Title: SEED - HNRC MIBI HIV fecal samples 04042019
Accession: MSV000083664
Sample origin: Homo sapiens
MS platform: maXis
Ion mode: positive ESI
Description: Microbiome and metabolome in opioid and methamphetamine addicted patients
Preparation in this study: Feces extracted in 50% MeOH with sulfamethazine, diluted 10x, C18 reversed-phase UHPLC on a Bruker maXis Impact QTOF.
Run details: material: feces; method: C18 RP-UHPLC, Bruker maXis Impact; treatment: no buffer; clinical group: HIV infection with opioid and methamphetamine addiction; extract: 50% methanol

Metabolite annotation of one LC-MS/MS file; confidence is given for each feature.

Spectrum(id=1, precursor_charge="1+", rt_seconds=413, pepmass=417.3367, msms={121.1005: (264, "C9H13+"), 133.1009: (466, "C10H13+"), 145.1013: (336, "C11H13+"), 147.1175: (548, "C11H15+"), 149.1333: (444, "C11H17+"), 161.1328: (519, "C12H17+"), 163.1498: 302, 175.1482: (340, "C13H19+"), 201.1650: (295, "C15H21+"), 215.1809: 505, 243.2103: (328, "C18H27+ loss of C9H18O3"), 397.3086: 284, 399.3262: (1000, "C27H43O2+ loss of H2O"), 400.3282: 379})
ID: The ion is C27H45O3+. Class: Steroids and steroid derivatives.

Spectrum(id=2, precursor_charge="1+", rt_seconds=479, pepmass=736.4572, msms={130.0484: 47, 162.0231: (143, "C5H8NO3S+"), 165.0919: (375, "C10H13O2+"), 166.0949: 80, 179.0491: 595, 184.0724: (42, "C7H10N3O3+"), 233.0607: (130, "C16H9O2+"), 235.0599: (42, "C12H11O5+"), 308.0916: 1000, 309.0944: 234, 310.0937: 76})
ID: The ion is C39H66N3O8S+.

Spectrum(id=3, precursor_charge="1+", rt_seconds=485, pepmass=463.3792, msms={137.1326: (51, "C10H17+"), 149.0980: 127, 165.0908: (1000, "C10H13O2+"), 166.0937: 60, 175.1122: (57, "C12H15O+"), 177.0912: (97, "C11H13O2+"), 191.1075: (132, "C12H15O2+"), 203.1074: (116, "C13H15O2+"), 205.1203: 196, 217.1204: 62, 231.1366: 86, 371.2873: 54, 427.3555: 297, 428.3571: 55})
ID: Likely formula C29H50O4 ([M+H]+, ion C29H51O4+). Class: Prenol lipids.
Structure candidates for C29H50O4 [M+H]+, most likely first: 22% Cc1c(C)c2c(c(C)c1O)CCC(C)(CCCC(C)CCCC(C)(O)CCCC(C)(C)O)O2 | 5% Cc1c(C)c2c(c(C)c1O)CCC(C)(CCCC(C)CC(O)CC(C)CCCC(C)(C)O)O2 | 4% CC1=C(C)C(=O)C(CCC(C)(O)CCCC(C)CCCC(C)CCCC(C)CO)=C(C)C1=O | 69% none of these

Spectrum(id=4, precursor_charge="1+", rt_seconds=495, pepmass=639.5684, msms={84.0805: (188, "C5H10N+"), 129.1025: (251, "C6H13N2O+"), 130.0865: (150, "C6H12NO2+"), 147.1130: (164, "C6H15N2O2+"), 603.5467: (103, "C38H71N2O3+ loss of 2 H2O"), 604.5557: (47, "C38H72N2O3+•"), 639.5663: (1000, "precursor")})
ID: The ion is C38H75N2O5+.

Spectrum(id=5, precursor_charge="1+", rt_seconds=524, pepmass=597.5202, msms={70.0655: (76, "C4H8N+"), 115.0872: (1000, "C5H11N2O+"), 116.0697: 135, 223.2052: (87, "C15H27O+"), 337.2864: (137, "C20H37N2O2+"), 338.2702: (76, "C20H36NO3+"), 343.2925: 65, 351.3007: (303, "C21H39N2O2+"), 352.2892: 147, 353.2846: 82, 355.2962: (118, "C20H39N2O3+"), 357.3161: 83, 369.3084: 190, 597.5215: (256, "precursor")})
ID: Likely formula C35H68N2O5 ([M+H]+, ion C35H69N2O5+). Class: Carboxylic acids and derivatives.
Structure candidates for C35H68N2O5 [M+H]+, most likely first: 16% CCCCCCCCCCCCCC(=O)OC(CCCCCCCCCCCCC)CC(=O)NC(CCCN)C(=O)O (in silico) | 84% none of these

Spectrum(id=6, precursor_charge="1+", rt_seconds=538, pepmass=611.5366, msms={70.0646: (84, "C4H8N+"), 115.0868: (1000, "C5H11N2O+"), 116.0704: (161, "C5H10NO2+"), 159.0759: (105, "C6H11N2O3+"), 333.2893: 88, 351.3010: (359, "C21H39N2O2+"), 352.2921: 164, 365.3174: (107, "C22H41N2O2+"), 366.3212: 88, 369.3102: 242, 370.3132: 82, 383.3223: 101, 387.3239: 76, 611.5328: 339})
ID: Likely formula C36H70N2O5 ([M+H]+, ion C36H71N2O5+). Class: Carboxylic acids and derivatives.
Structure candidates for C36H70N2O5 [M+H]+, most likely first: 8% CCCCCCCCCCCCCC(CC(=O)NC(CCCN)C(=O)O)OC(=O)CCCCCCCCCCCC(C)C (in silico) | 3% CCCCCCCCCCCCCCC(=O)OC(CCCCCCCCCCCCC)CC(=O)NC(CCCN)C(=O)O (in silico) | 3% CC(C)CCCCCCCCCCCC(=O)OC(CCCCCCCCCCC(C)C)CC(=O)NC(CCCN)C(=O)O (in silico) | 86% none of these

Spectrum(id=7, precursor_charge="1+", rt_seconds=573, pepmass=675.5562, msms={149.1331: (48, "C11H17+"), 161.1323: (51, "C12H17+"), 163.1485: (43, "C12H19+"), 215.1801: (51, "C16H23+"), 247.1697: (55, "C16H23O2+"), 261.1865: 48, 265.2527: (92, "C18H33O+"), 283.2635: (79, "C18H35O2+"), 311.2738: (53, "C23H35+"), 321.2592: 44, 339.2693: (159, "C24H35O+"), 340.2732: 47, 357.2797: (1000, "C24H37O2+"), 358.2837: 288})
ID: The ion is C42H75O6+. Class: Steroids and steroid derivatives.

Spectrum(id=8, precursor_charge="1+", rt_seconds=582, pepmass=700.5724, msms={252.2687: (105, "C17H34N+"), 264.2684: (1000, "C18H34N+"), 265.2709: 228, 282.2820: 141, 283.2855: 79, 473.3620: 271, 474.3642: 93, 502.4979: (101, "C34H64NO+ loss of C6H14O7"), 520.5022: 95, 521.5151: 68, 569.2899: 53, 588.5624: 62, 682.5607: (82, "C40H76NO7+ loss of H2O"), 698.4904: 107})
ID: [M+H]+ of HexCer 18:1;O2/16:0, C40H77NO8 (rule-based lipid annotation).

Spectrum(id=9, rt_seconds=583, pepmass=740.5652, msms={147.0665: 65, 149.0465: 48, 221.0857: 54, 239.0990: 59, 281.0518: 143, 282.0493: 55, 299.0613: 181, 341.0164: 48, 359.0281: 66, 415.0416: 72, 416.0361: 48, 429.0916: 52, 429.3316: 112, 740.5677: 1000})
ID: Unknown.

Spectrum(id=10, precursor_charge="1+", rt_seconds=597, pepmass=556.5306, msms={240.2662: 84, 252.2688: (596, "C17H34N+"), 253.2735: 101, 268.2619: 129, 270.2798: (946, "C17H36NO+"), 271.2832: 183, 288.2896: (78, "C17H38NO2+"), 312.2904: (106, "C19H38NO2+"), 520.5089: (464, "C34H66NO2+ loss of 2 H2O"), 521.5114: 151, 538.5204: (1000, "C34H68NO3+ loss of H2O"), 539.5230: 352, 540.5229: 104, 556.5315: (74, "precursor")})
ID: Likely formula C34H69NO4 ([M+H]+, ion C34H70NO4+). Class: Sphingolipids.

Spectrum(id=11, precursor_charge="1+", rt_seconds=599, pepmass=655.5242, msms={106.0502: (161, "C3H8NO3+"), 145.0611: (773, "C5H9N2O3+"), 163.0709: (130, "C5H11N2O4+"), 233.2283: 201, 251.2376: (455, "C17H31O+"), 252.2409: 109, 280.2646: (806, "C18H34NO+"), 298.2744: (109, "C18H36NO2+"), 308.2587: (1000, "C19H34NO2+"), 309.2610: 292, 326.2691: (368, "C19H36NO3+"), 395.2902: (433, "C22H39N2O4+"), 413.3016: (382, "C22H41N2O5+"), 414.3043: 112})
ID: Likely formula C37H70N2O7 ([M+H]+, ion C37H71N2O7+). Class: Carboxylic acids and derivatives.
Structure candidates for C37H70N2O7 [M+H]+, most likely first: 49% CC(C)CCCCCCCCCCCC(=O)OC(CCCCCCCCCCCC(C)C)CC(=O)NCC(=O)NC(CO)C(=O)O | 5% NAGlySer 15:0/17:0, CCCCCCCCCCCCCCC(=O)OC(CCCCCCCC)CCCCCCCC(=O)NCC(=O)NC(CO)C(=O)O | 46% none of these

Spectrum(id=12, precursor_charge="1+", rt_seconds=601, pepmass=677.5083, msms={110.0216: (8, "C3H5NNaO2+"), 128.0319: (24, "C3H7NNaO3+"), 348.2546: (20, "C21H34NO3+"), 349.2533: (9, "C25H33O+"), 417.2710: 13, 435.2828: (133, "C22H40N2NaO5+"), 436.2874: 28, 443.3470: (17, "C22H48N2NaO5+"), 572.4695: (20, "C36H62NO4+ loss of CH8NNaO3"), 590.4774: 131, 591.4797: 45, 659.4990: (36, "C37H68N2NaO6+ loss of H2O"), 660.4980: 14, 677.5089: (1000, "precursor")})
ID: Likely formula C37H70N2O7 ([M+Na]+, ion C37H70N2NaO7+). Class: Carboxylic acids and derivatives.
Structure candidates for C37H70N2O7 [M+Na]+, most likely first: 48% CC(C)CCCCCCCCCCCC(=O)OC(CCCCCCCCCCCC(C)C)CC(=O)NCC(=O)NC(CO)C(=O)O | 7% NAGlySer 15:0/17:0, CCCCCCCCCCCCCCC(=O)OC(CCCCCCCC)CCCCCCCC(=O)NCC(=O)NC(CO)C(=O)O | 5% CCCC(C)CCCCCCCCCC(CC(=O)NCC(=O)NC(CO)C(=O)O)OC(=O)CCCCCCCCCCCC(C)C | 40% none of these

Spectrum(id=13, precursor_charge="1+", rt_seconds=612, pepmass=554.5135, msms={252.2697: (203, "C17H34N+"), 253.2731: 41, 264.2693: (1000, "C18H34N+"), 265.2734: 198, 282.2804: (124, "C18H36NO+"), 283.2822: 45, 551.6340: 50})
ID: Likely formula C34H67NO4 ([M+H]+, ion C34H68NO4+).

Spectrum(id=14, precursor_charge="1+", rt_seconds=612, pepmass=536.5046, msms={80.9461: 66, 95.0877: 50, 252.2717: 145, 253.2718: 75, 254.2480: (52, "C16H32NO+"), 262.2552: 82, 264.2698: (1000, "C18H34N+"), 265.2734: 249, 281.2984: 54, 282.2784: 670, 283.2849: 117, 299.3080: 105, 499.2726: 52, 518.4927: (49, "C34H64NO2+ loss of H2O")})
ID: Lipid: Cer 18:1;O2/16:1 (C34H65NO3, [M+H]+).

Spectrum(id=15, precursor_charge="1+", rt_seconds=632, pepmass=371.3679, msms={81.0702: (439, "C6H9+"), 95.0860: (798, "C7H11+"), 107.0851: (389, "C8H11+"), 109.1014: (1000, "C8H13+"), 121.1006: (534, "C9H13+"), 123.1163: (408, "C9H15+"), 135.1173: (832, "C10H15+"), 137.1331: (312, "C10H17+"), 149.1330: (968, "C11H17+"), 163.1497: 624, 177.1638: (312, "C13H21+ loss of C14H26"), 189.1640: (216, "C14H21+ loss of C13H26"), 203.1800: (206, "C15H23+ loss of C12H24"), 371.3687: (247, "precursor")})
ID: The ion is C27H47+. Class: Steroids and steroid derivatives.

Spectrum(id=16, precursor_charge="1+", rt_seconds=633, pepmass=584.5624, msms={95.0853: (75, "C7H11+"), 268.2641: (147, "C17H34NO+"), 268.3006: (70, "C18H38N+"), 280.3002: (504, "C19H38N+"), 281.3052: 96, 298.3113: (1000, "C19H40NO+"), 299.3148: 136, 340.3199: 116, 548.5413: (365, "C36H70NO2+ loss of 2 H2O"), 549.5402: 157, 566.5507: (946, "C36H72NO3+ loss of H2O"), 567.5557: 461, 568.5567: 121, 584.5638: (104, "precursor")})
ID: Likely formula C36H73NO4 ([M+H]+, ion C36H74NO4+). Class: Sphingolipids.

Spectrum(id=17, precursor_charge="1+", rt_seconds=634, pepmass=538.5219, msms={252.2694: (89, "C17H34N+"), 264.2693: (1000, "C18H34N+"), 265.2722: 219, 282.2795: (213, "C18H36NO+"), 283.2819: 53})
ID: Head-group and chain ions give ceramide: Cer 18:1;O2/16:0, C34H67NO3, [M+H]+. Double-bond positions are not determined.

Spectrum(id=18, precursor_charge="1+", rt_seconds=634, pepmass=520.5110, msms={252.2698: (86, "C17H34N+"), 264.2695: (1000, "C18H34N+"), 265.2698: 102, 282.2772: 144})
ID: Head-group and chain ions give ceramide: Cer 18:1;O2/16:0, C34H67NO3, [M+H-H2O]+.
